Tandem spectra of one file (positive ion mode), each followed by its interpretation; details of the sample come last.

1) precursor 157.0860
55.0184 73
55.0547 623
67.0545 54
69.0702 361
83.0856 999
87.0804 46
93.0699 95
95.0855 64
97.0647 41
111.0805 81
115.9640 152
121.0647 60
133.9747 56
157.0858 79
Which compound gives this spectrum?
Composition C8H13O3+; not identified further. It comes off at 5.1 min.
Peak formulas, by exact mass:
- 157.0858 C8H13O3+ (precursor)
- 121.0647 C8H9O+ (loss of 2 H2O)
- 111.0805 C7H11O+ (loss of CH2O2)
- 97.0647 C6H9O+ (loss of C2H4O2)
- 95.0855 C7H11+ (loss of CH2O3)
- 93.0699 C7H9+ (loss of CH2O2 + H2O)
- 87.0804 C5H11O+ (loss of C3H2O2)
- 83.0856 C6H11+ (loss of C2H2O3)
- 69.0702 C5H9+ (loss of C3H4O3)
- 67.0545 C5H7+ (loss of C3H6O3)
- 55.0547 C4H7+ (loss of C4H6O3)
- 55.0184 C3H3O+ (loss of C5H10O2)

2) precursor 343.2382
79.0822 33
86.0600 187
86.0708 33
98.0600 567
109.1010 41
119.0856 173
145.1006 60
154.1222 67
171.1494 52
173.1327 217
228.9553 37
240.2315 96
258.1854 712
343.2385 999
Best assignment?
Formula C21H30N2O2 ([M+H]+), rings plus double bonds: 8. No structure assigned. It comes off at 4.9 min.
Peak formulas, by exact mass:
- 343.2385 C21H31N2O2+ (precursor)
- 258.1854 C17H24NO+ (loss of C4H7NO)
- 173.1327 C13H17+ (loss of C8H14N2O2)
- 171.1494 C9H19N2O+ (loss of C12H12O)
- 154.1222 C9H16NO+ (loss of C12H15NO)
- 145.1006 C11H13+ (loss of C10H18N2O2)
- 119.0856 C9H11+
- 109.1010 C8H13+
- 98.0600 C5H8NO+
- 86.0600 C4H8NO+

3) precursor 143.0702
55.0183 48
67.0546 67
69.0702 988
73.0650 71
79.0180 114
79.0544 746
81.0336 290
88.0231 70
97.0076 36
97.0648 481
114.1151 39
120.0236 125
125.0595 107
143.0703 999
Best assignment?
Composition C7H11O3+; not identified further. It comes off at 4.7 min.
Peak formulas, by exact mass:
- 143.0703 C7H11O3+ (precursor)
- 125.0595 C7H9O2+ (loss of H2O)
- 97.0648 C6H9O+ (loss of CH2O2)
- 81.0336 C5H5O+ (loss of C2H6O2)
- 79.0544 C6H7+ (loss of CH2O2 + H2O)
- 79.0180 C5H3O+ (loss of C2H8O2)
- 73.0650 C4H9O+ (loss of C3H2O2)
- 69.0702 C5H9+ (loss of C2H2O3)
- 67.0546 C5H7+ (loss of C2H4O3)
- 55.0183 C3H3O+ (loss of C4H8O2)

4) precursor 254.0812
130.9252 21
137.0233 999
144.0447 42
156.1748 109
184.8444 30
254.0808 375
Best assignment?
Composition C15H12NO3+; not identified further. It comes off at 4.7 min.
Peak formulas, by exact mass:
- 254.0808 C15H12NO3+ (precursor)
- 144.0447 C9H6NO+ (loss of C6H6O2)
- 137.0233 C7H5O3+ (loss of C8H7N)

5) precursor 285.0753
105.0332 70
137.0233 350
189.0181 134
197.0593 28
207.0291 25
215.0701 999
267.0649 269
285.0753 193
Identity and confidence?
Ion C16H13O5+, likely [M+H]+ of C16H12O5; structure open. Class: Benzene and substituted derivatives. It comes off at 4.4 min.
Peak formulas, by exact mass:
- 285.0753 C16H13O5+ (precursor)
- 267.0649 C16H11O4+ (loss of H2O)
- 215.0701 C13H11O3+ (loss of C3H2O2)
- 137.0233 C7H5O3+ (loss of C9H8O2)
- 105.0332 C7H5O+ (loss of C9H8O4)
Chance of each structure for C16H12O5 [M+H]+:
- 2-(4-benzoyl-3-hydroxyphenoxy)prop-2-enoic acid, C=C(Oc1ccc(C(=O)c2ccccc2)c(O)c1)C(=O)O: 0.09
- O=C(O)C=COc1ccc(C(=O)c2ccccc2)c(O)c1 (in silico): 0.07
- something else: 0.84

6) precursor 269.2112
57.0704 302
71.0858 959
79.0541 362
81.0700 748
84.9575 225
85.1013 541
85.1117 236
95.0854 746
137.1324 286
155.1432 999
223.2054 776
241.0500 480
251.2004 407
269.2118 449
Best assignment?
Composition C16H29O3+; not identified further. It comes off at 4.7 min.
Peak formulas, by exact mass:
- 269.2118 C16H29O3+ (precursor)
- 251.2004 C16H27O2+ (loss of H2O)
- 223.2054 C15H27O+ (loss of CH2O2)
- 155.1432 C10H19O+ (loss of C6H10O2)
- 137.1324 C10H17+ (loss of C6H12O3)
- 95.0854 C7H11+ (loss of C9H18O3)
- 85.1013 C6H13+ (loss of C10H16O3)
- 81.0700 C6H9+ (loss of C10H20O3)
- 79.0541 C6H7+ (loss of C10H22O3)
- 71.0858 C5H11+ (loss of C11H18O3)
- 57.0704 C4H9+

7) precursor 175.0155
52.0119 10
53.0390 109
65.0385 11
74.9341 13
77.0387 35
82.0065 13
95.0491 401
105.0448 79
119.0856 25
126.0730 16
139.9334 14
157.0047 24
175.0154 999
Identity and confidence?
Level 2: Phenylphosphoric acid | C6H7O4P | [M+H]+ | O=P(O)(O)Oc1ccccc1. Class: Organic acids and derivatives / Organic phosphoric acids and derivatives. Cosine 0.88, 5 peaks. It comes off at 4.2 min.
Peak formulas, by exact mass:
- 175.0154 C6H8O4P+ (precursor)
- 157.0047 C6H6O3P+ (loss of H2O)
- 95.0491 C6H7O+ (*Oc1ccccc1)
- 77.0387 C6H5+ phenyl
- 53.0390 C4H5+ (loss of C2H3O4P)

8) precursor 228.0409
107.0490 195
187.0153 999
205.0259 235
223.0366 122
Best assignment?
Unknown. It comes off at 4.3 min.

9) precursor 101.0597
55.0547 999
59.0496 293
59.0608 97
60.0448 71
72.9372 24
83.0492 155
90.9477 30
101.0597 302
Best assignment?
Composition C5H9O2+; not identified further. Class: Lactones. It comes off at 4.4 min.
Peak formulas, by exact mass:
- 101.0597 C5H9O2+ (precursor)
- 83.0492 C5H7O+ (loss of H2O)
- 59.0496 C3H7O+ (loss of C2H2O)
- 55.0547 C4H7+ (loss of CH2O2)

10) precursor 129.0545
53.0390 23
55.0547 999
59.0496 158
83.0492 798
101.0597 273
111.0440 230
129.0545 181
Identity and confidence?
Ion C6H9O3+, likely [M+H]+ of C6H8O3; structure open. Class: Lactones. It comes off at 4.3 min.
Peak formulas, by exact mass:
- 129.0545 C6H9O3+ (precursor)
- 111.0440 C6H7O2+ (loss of H2O)
- 101.0597 C5H9O2+ (loss of CO)
- 83.0492 C5H7O+ (loss of CH2O2)
- 59.0496 C3H7O+ (loss of C3H2O2)
- 55.0547 C4H7+ (loss of C2H2O3)
Chance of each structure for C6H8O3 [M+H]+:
- Oxepane-2,7-dione, O=C1CCCCC(=O)O1: 0.14
- something else: 0.86

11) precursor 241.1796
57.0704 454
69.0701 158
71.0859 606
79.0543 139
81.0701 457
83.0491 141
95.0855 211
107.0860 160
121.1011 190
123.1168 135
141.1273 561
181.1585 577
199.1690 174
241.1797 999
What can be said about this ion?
Composition C14H25O3+; not identified further. It comes off at 4.5 min.
Peak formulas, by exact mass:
- 241.1797 C14H25O3+ (precursor)
- 199.1690 C12H23O2+ (loss of C2H2O)
- 181.1585 C12H21O+ (loss of C2H4O2)
- 141.1273 C9H17O+ (loss of C5H8O2)
- 123.1168 C9H15+ (loss of C5H10O3)
- 121.1011 C9H13+ (loss of C5H12O3)
- 107.0860 C8H11+ (loss of C6H14O3)
- 95.0855 C7H11+ (loss of C7H14O3)
- 83.0491 C5H7O+ (loss of C9H18O2)
- 81.0701 C6H9+ (loss of C8H16O3)
- 79.0543 C6H7+ (loss of C8H18O3)
- 71.0859 C5H11+ (loss of C9H14O3)
- 69.0701 C5H9+ (loss of C9H16O3)
- 57.0704 C4H9+ (loss of C10H16O3)
Chance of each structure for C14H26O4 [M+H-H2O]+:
- CCCCCCCCC(=O)CCC(O)CC(=O)O (in silico): 0.09
- 6-hydroxy-4-oxotetradecanoic acid, CCCCCCCCC(O)CC(=O)CCC(=O)O: 0.04
- something else: 0.87

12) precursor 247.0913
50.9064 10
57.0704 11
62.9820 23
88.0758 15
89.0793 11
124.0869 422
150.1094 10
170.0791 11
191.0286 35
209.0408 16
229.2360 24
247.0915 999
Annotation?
No confident match or formula. It comes off at 4.3 min.

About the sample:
Source given for the study: environmental samples
Mass spectrometer: Q Exactive
Method: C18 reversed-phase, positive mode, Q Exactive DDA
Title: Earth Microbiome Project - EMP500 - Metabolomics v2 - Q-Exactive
